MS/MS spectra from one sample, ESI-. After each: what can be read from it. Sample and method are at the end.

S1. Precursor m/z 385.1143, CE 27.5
(59.0138 5%) (C2H3O2-) | (61.9883 10%) | (85.0295 8%) (C4H5O2-) | (121.0296 9%) (C7H5O2-) | (149.0246 44%) (C8H5O3-) | (152.0117 6%) | (163.0405 5%) (C9H7O3-) | (164.0481 34%) (C9H8O3-•) | (175.0037 10%) | (179.0715 12%) (C10H11O3-) | (190.0275 20%) (C10H6O4-•) | (191.0186 5%) | (193.0145 18%) (C9H5O5-) | (205.0508 30%) (C11H9O4-) | (208.0379 40%) (C10H8O5-•) | (223.0615 100%) (C11H11O5-) | (224.0649 7%)
What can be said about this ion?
C17H21O10-; most likely C17H22O10 as [M-H]-. No structure assigned.
Ranked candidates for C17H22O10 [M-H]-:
0.49 Sinapic acid O-glucoside, COc1cc(C=CC(=O)O)cc(OC)c1OC1OC(CO)C(O)C(O)C1O
0.16 Sinapoylhexoside, COc1cc(C=CC(=O)OC2OC(CO)C(O)C(O)C2O)cc(OC)c1O
0.35 something else

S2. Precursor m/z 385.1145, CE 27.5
(57.0345 9%) (C3H5O-) | (59.0138 52%) (C2H3O2-) | (71.0138 4%) (C3H3O2-) | (121.0297 8%) (C7H5O2-) | (149.0245 47%) (C8H5O3-) | (152.0119 8%) | (163.0404 6%) (C9H7O3-) | (163.0766 17%) (C10H11O2-) | (164.0481 36%) (C9H8O3-•) | (169.0511 4%) (C8H9O4-) | (179.0715 12%) (C10H11O3-) | (193.0142 23%) (C9H5O5-) | (208.0378 46%) (C10H8O5-•) | (223.0613 100%) (C11H11O5-) | (224.0651 6%)
Annotation?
C17H21O10-; most likely C17H22O10 as [M-H]-. No structure assigned.
Ranked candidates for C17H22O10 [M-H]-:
0.49 Sinapic acid O-glucoside, COc1cc(C=CC(=O)O)cc(OC)c1OC1OC(CO)C(O)C(O)C1O
0.16 Sinapoylhexoside, COc1cc(C=CC(=O)OC2OC(CO)C(O)C(O)C2O)cc(OC)c1O
0.35 something else

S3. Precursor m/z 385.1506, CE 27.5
(57.0345 12%) (C3H5O-) | (59.0139 41%) (C2H3O2-) | (71.0139 28%) (C3H3O2-) | (73.0293 9%) (C3H5O2-) | (81.0346 9%) (C5H5O-) | (83.0139 10%) (C4H3O2-) | (85.0296 14%) (C4H5O2-) | (89.0244 20%) (C3H5O3-) | (97.0298 9%) (C5H5O2-) | (101.0245 12%) (C4H5O3-) | (109.0292 5%) (C6H5O2-) | (113.0247 17%) (C5H5O3-) | (119.0349 11%) (C4H7O4-) | (125.0246 48%) (C6H5O3-) | (135.1180 19%) (C10H15-) | (137.0246 76%) (C7H5O3-) | (146.0372 17%) (C9H6O2-•) | (150.0318 7%) | (161.0974 24%) (C11H13O-) | (164.0119 17%) | (165.0193 47%) (C8H5O4-) | (167.0353 26%) (C8H7O4-) | (175.0759 24%) (C11H11O2-) | (179.0355 25%) (C9H7O4-) | (179.1078 100%) (C11H15O2-) | (187.0770 7%) (C12H11O2-) | (201.0912 8%) | (203.0711 14%) (C12H11O3-) | (203.1077 12%) (C13H15O2-) | (205.0868 6%) (C12H13O3-) | (217.0871 9%) (C13H13O3-) | (223.0978 70%) (C12H15O4-) | (229.0870 19%) | (247.0974 12%) (C14H15O4-) | (323.1297 15%) | (367.1177 33%)
Annotation?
C18H25O9-; most likely C18H26O9 as [M-H]-. No structure assigned.

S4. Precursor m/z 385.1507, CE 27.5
(59.0139 18%) (C2H3O2-) | (71.0140 13%) (C3H3O2-) | (73.0295 5%) (C3H5O2-) | (83.0141 4%) (C4H3O2-) | (85.0294 7%) (C4H5O2-) | (89.0247 6%) (C3H5O3-) | (101.0245 11%) (C4H5O3-) | (113.0247 9%) (C5H5O3-) | (125.0246 7%) (C6H5O3-) | (135.1183 18%) (C10H15-) | (137.0246 11%) (C7H5O3-) | (149.0609 4%) (C9H9O2-) | (161.0973 10%) (C11H13O-) | (165.0189 7%) (C8H5O4-) | (175.0764 4%) (C11H11O2-) | (179.1079 100%) (C11H15O2-) | (180.1114 7%) | (203.1079 5%) (C13H15O2-) | (208.1107 8%) | (223.0977 61%) (C12H15O4-) | (223.1316 10%) | (224.1016 4%) | (265.1080 5%) (C14H17O5-) | (367.1183 5%)
What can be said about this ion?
C18H25O9-; most likely C18H26O9 as [M-H]-. No structure assigned.

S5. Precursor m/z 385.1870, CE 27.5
(57.0345 4%) (C3H5O-) | (59.0138 23%) (C2H3O2-) | (71.0139 58%) (C3H3O2-) | (85.0296 7%) (C4H5O2-) | (89.0245 11%) (C3H5O3-) | (101.0245 9%) (C4H5O3-) | (103.0402 63%) (C4H7O3-) | (113.0245 7%) (C5H5O3-) | (119.0349 4%) (C4H7O4-) | (121.0660 16%) (C8H9O-) | (137.0973 100%) (C9H13O-) | (138.1008 5%) | (157.0508 25%) (C7H9O4-) | (179.1078 5%) (C11H15O2-) | (223.0985 5%) (C12H15O4-) | (223.1340 9%) (C13H19O3-) | (247.0822 10%) (C10H15O7-) | (385.1866 8%) (precursor)
What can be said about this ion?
C19H29O8-; most likely C19H30O8 as [M-H]-. No structure assigned.

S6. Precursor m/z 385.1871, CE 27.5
(57.0344 7%) (C3H5O-) | (58.0059 4%) | (59.0138 100%) (C2H3O2-) | (69.0477 11%) | (69.0519 9%) | (71.0139 91%) (C3H3O2-) | (72.9929 7%) (C2HO3-) | (73.0295 14%) (C3H5O2-) | (83.0137 8%) (C4H3O2-) | (85.0295 32%) (C4H5O2-) | (87.0089 14%) (C3H3O3-) | (89.0245 80%) (C3H5O3-) | (95.0140 6%) (C5H3O2-) | (101.0245 56%) (C4H5O3-) | (113.0245 36%) (C5H5O3-) | (119.0352 39%) (C4H7O4-) | (131.0351 4%) (C5H7O4-) | (143.0348 7%) (C6H7O4-) | (161.0460 12%) (C6H9O5-) | (161.0972 7%) (C11H13O-) | (179.0566 6%) (C6H11O6-) | (187.1129 30%) (C13H15O-) | (190.0997 5%) | (204.1157 8%) | (205.1235 30%) (C13H17O2-) | (233.1184 16%) (C14H17O3-) | (277.1443 9%) (C16H21O4-)
Which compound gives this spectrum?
C19H29O8-; most likely C19H30O8 as [M-H]-. No structure assigned.

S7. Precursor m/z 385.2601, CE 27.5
(59.0136 1%) (C2H3O2-) | (73.0293 2%) (C3H5O2-) | (85.0296 1%) (C4H5O2-) | (87.0448 1%) (C4H7O2-) | (103.0657 1%) | (109.9248 1%) | (137.0243 1%) (C7H5O3-) | (153.1287 1%) (C10H17O-) | (165.0184 1%) | (169.1234 4%) (C10H17O2-) | (171.1022 2%) (C9H15O3-) | (185.1185 2%) (C10H17O3-) | (201.1126 1%) (C10H17O4-) | (215.1290 1%) (C11H19O4-) | (267.1972 6%) (C16H27O3-) | (287.2381 1%) (C20H31O- loss of CH6O5) | (293.1759 4%) | (296.7162 1%) | (305.2482 4%) (C20H33O2- loss of CH4O4) | (321.2453 1%) | (323.2599 6%) (C20H35O3- loss of CH2O3) | (331.2279 2%) (C21H31O3- loss of 3 H2O) | (339.2537 2%) (C20H35O4- loss of CH2O2) | (341.2700 14%) (C20H37O4- loss of CO2) | (342.2749 2%) | (349.2385 3%) (C21H33O4- loss of 2 H2O) | (367.2496 8%) (C21H35O5- loss of H2O) | (385.2599 100%) (precursor)
Annotation?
Composition C21H37O6-; not identified further.

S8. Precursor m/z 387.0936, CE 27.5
(57.0345 7%) (C3H5O-) | (59.0138 8%) (C2H3O2-) | (125.0246 100%) (C6H5O3-) | (149.0246 10%) (C8H5O3-) | (181.0507 4%) (C9H9O4-) | (225.0415 6%) (C10H9O6-) | (225.0769 14%) (C11H13O5-) | (387.0930 13%) (precursor)
Best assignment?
C16H19O11-; most likely C16H20O11 as [M-H]-. No structure assigned.

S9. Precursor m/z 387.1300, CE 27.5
(59.0139 55%) (C2H3O2-) | (71.0137 7%) (C3H3O2-) | (85.0660 11%) | (89.0246 4%) | (101.0245 5%) (C4H5O3-) | (115.0405 5%) | (150.0324 68%) (C8H6O3-•) | (165.0558 100%) (C9H9O3-)
What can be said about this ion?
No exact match. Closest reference: 2-[(4-hydroxy-3,5-dimethoxyphenyl)methoxy]-6-(hydroxymethyl)oxane-3,4,5-triol, COc1cc(COC2OC(CO)C(O)C(O)C2O)cc(OC)c1O ([M+CH3COO]- 405.1402), shifted by -18.0106 (-H2O). 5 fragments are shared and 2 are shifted. That gives C17H23O10-. The link is tentative. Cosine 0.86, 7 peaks.

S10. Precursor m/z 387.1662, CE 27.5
(59.0139 100%) (C2H3O2-) | (71.0139 7%) (C3H3O2-) | (161.0462 11%) (C6H9O5-) | (165.0922 28%) (C10H13O2-)
Which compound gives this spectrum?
C18H27O9-; most likely C18H28O9 as [M-H]-. No structure assigned.

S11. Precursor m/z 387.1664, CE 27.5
(59.0138 100%) (C2H3O2-) | (71.0139 43%) (C3H3O2-) | (73.0295 30%) (C3H5O2-) | (83.0141 8%) (C4H3O2-) | (85.0295 13%) (C4H5O2-) | (89.0246 14%) (C3H5O3-) | (99.0089 4%) (C4H3O3-) | (101.0245 31%) (C4H5O3-) | (113.0245 17%) (C5H5O3-) | (119.0352 8%) (C4H7O4-) | (121.1024 15%) (C9H13-) | (161.0457 15%) (C6H9O5-) | (163.1134 5%) (C11H15O-) | (181.1234 12%) (C11H17O2-) | (225.1135 49%) (C12H17O4-) | (301.1662 5%) (C15H25O6- loss of C3H2O3) | (327.1464 5%) (C16H23O7- loss of C2H4O2) | (345.1558 4%) (C16H25O8- loss of C2H2O) | (387.1661 18%) (precursor)
Best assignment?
C18H27O9-; most likely C18H28O9 as [M-H]-. No structure assigned. Class: Prenol lipids.
Ranked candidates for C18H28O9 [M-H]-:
0.19 CC(=O)OCC1OC(OCC=C(C)CCC=C(C)C(=O)O)C(O)C(O)C1O (in silico)
0.04 CC(=O)OCC1OC(OCC(C)=CCCC(C)=CC(=O)O)C(O)C(O)C1O (in silico)
0.77 something else

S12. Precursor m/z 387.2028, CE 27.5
(55.0188 4%) (C3H3O-) | (57.0344 4%) (C3H5O-) | (58.0060 5%) | (59.0138 100%) (C2H3O2-) | (71.0138 83%) (C3H3O2-) | (73.0295 10%) (C3H5O2-) | (83.0140 7%) (C4H3O2-) | (85.0296 22%) (C4H5O2-) | (87.0088 5%) (C3H3O3-) | (89.0245 69%) (C3H5O3-) | (95.0139 5%) (C5H3O2-) | (99.0089 5%) (C4H3O3-) | (101.0245 53%) (C4H5O3-) | (113.0246 32%) (C5H5O3-) | (119.0351 30%) (C4H7O4-) | (138.0690 6%) | (143.0350 6%) (C6H7O4-) | (145.0295 4%) | (153.0922 12%) | (161.0456 17%) (C6H9O5-) | (179.0562 6%) | (191.0560 4%) | (225.1497 33%) (C13H21O3-)
Best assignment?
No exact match. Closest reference: 2-(6-hydroxy-2,6-dimethylocta-2,7-dienoxy)-6-(hydroxymethyl)oxane-3,4,5-triol, C=CC(C)(O)CCC=C(C)COC1OC(CO)C(O)C(O)C1O ([M-H]- 331.1762), shifted by +56.0262 (+C3H4O). 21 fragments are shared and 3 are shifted. Ion C19H31O8-, neutral C19H32O8. The formula is firmer than the structure.

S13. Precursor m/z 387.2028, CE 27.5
(57.0345 6%) (C3H5O-) | (59.0138 42%) (C2H3O2-) | (71.0139 56%) (C3H3O2-) | (73.0295 12%) (C3H5O2-) | (83.0140 5%) (C4H3O2-) | (85.0296 19%) (C4H5O2-) | (89.0245 21%) (C3H5O3-) | (95.0139 5%) (C5H3O2-) | (99.0089 6%) (C4H3O3-) | (101.0245 29%) (C4H5O3-) | (113.0246 21%) (C5H5O3-) | (119.0351 8%) (C4H7O4-) | (138.0688 31%) (C8H10O2-•) | (153.0922 73%) (C9H13O2-) | (161.0457 18%) (C6H9O5-) | (207.1393 6%) (C13H19O2-) | (225.1498 100%) (C13H21O3-) | (226.1532 8%)
What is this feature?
C19H31O8-; most likely C19H32O8 as [M-H]-. No structure assigned.

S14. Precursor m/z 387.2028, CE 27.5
(59.0138 100%) (C2H3O2-) | (69.0068 7%) | (71.0139 69%) (C3H3O2-) | (73.0295 10%) (C3H5O2-) | (83.0140 6%) (C4H3O2-) | (85.0296 19%) (C4H5O2-) | (89.0245 57%) (C3H5O3-) | (95.0140 4%) (C5H3O2-) | (101.0245 48%) (C4H5O3-) | (113.0246 30%) (C5H5O3-) | (119.0352 24%) (C4H7O4-) | (143.0352 5%) (C6H7O4-) | (152.0843 6%) | (161.0457 22%) (C6H9O5-) | (179.0565 5%) | (225.1492 9%) (C13H21O3-) | (387.2033 32%) (precursor)
What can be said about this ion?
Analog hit: 2-(6-hydroxy-2,6-dimethylocta-2,7-dienoxy)-6-(hydroxymethyl)oxane-3,4,5-triol | C=CC(C)(O)CCC=C(C)COC1OC(CO)C(O)C(O)C1O | [M-H]- | delta +56.0262 | +C3H4O. 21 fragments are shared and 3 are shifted. So [M-H]- of C19H32O8.

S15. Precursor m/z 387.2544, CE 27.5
(57.0345 6%) (C3H5O-) | (81.0347 17%) (C5H5O-) | (91.0412 4%) | (125.0248 7%) (C6H5O3-) | (239.9831 5%) | (289.2509 5%) | (299.3180 6%) | (300.9750 5%) | (343.2650 32%) (C23H35O2- loss of CO2) | (387.2548 100%) (precursor)
Which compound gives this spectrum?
C24H35O4-; most likely C24H36O4 as [M-H]-. No structure assigned.
Ranked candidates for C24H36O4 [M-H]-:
0.18 3,12-Diketocholanic acid, CC(CCC(=O)O)C1CCC2C3CCC4CC(=O)CCC4(C)C3CC(=O)C12C
0.82 something else

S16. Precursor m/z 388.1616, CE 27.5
(59.0138 100%) (C2H3O2-) | (71.0139 47%) (C3H3O2-) | (73.0296 8%) (C3H5O2-) | (83.0138 5%) (C4H3O2-) | (85.0296 14%) (C4H5O2-) | (89.0245 38%) (C3H5O3-) | (101.0245 33%) (C4H5O3-) | (113.0246 22%) (C5H5O3-) | (116.9287 7%) | (119.0351 17%) (C4H7O4-) | (161.0459 13%) (C6H9O5-) | (183.1025 8%) (C10H15O3-) | (185.0606 5%) (C12H9O2-) | (227.0715 29%) (C14H11O3-) | (227.1655 4%) (C13H23O3-)
What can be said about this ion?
Best ion formula, uncertain: C17H26NO9-.

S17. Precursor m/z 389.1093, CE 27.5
(125.0245 10%) (C6H5O3-) | (136.0168 7%) | (139.0401 6%) (C7H7O3-) | (153.0194 5%) (C7H5O4-) | (164.0117 59%) | (169.0507 5%) (C8H9O4-) | (179.0351 31%) (C9H7O4-) | (181.0143 5%) (C8H5O5-) | (182.0222 20%) (C8H6O5-•) | (197.0456 100%) (C9H9O5-) | (198.0488 5%) | (212.0325 4%) | (227.0562 68%) (C10H11O6-) | (359.0992 9%) (C15H19O10- loss of CH2O) | (389.1093 54%) (precursor)
Best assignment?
C16H21O11-; most likely C16H22O11 as [M-H]-. No structure assigned.

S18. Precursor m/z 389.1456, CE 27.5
(59.0138 100%) (C2H3O2-) | (69.0238 9%) | (69.0281 8%) | (71.0139 13%) (C3H3O2-) | (75.0088 28%) (C2H3O3-) | (85.0295 8%) (C4H5O2-) | (87.0087 7%) (C3H3O3-) | (89.0246 6%) (C3H5O3-) | (93.0348 4%) (C6H5O-) | (101.0246 7%) (C4H5O3-) | (113.0245 5%) (C5H5O3-) | (134.0375 10%) | (135.0454 74%) (C8H7O2-) | (149.0609 7%) (C9H9O2-) | (152.0478 8%) | (161.0457 8%) (C6H9O5-) | (167.0714 28%) (C9H11O3-) | (173.0457 10%) (C7H9O5-) | (179.0351 35%) (C9H7O4-) | (191.0566 12%) (C7H11O6-) | (193.0508 18%) (C10H9O4-) | (194.0580 15%) (C10H10O4-•) | (208.0745 5%) | (209.0821 33%) (C11H13O4-) | (237.0618 39%) (C8H13O8-) | (353.0882 14%) | (389.1447 7%) (precursor)
Best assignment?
Formula only (level 4): ion C17H25O10-; adduct uncertain.

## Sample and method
Source given for the study: Schisandra chinensis
MS platform: Q Exactive
Study: Reference metabolome of Schisandra chinensis, several tissues, redundant spectra removed
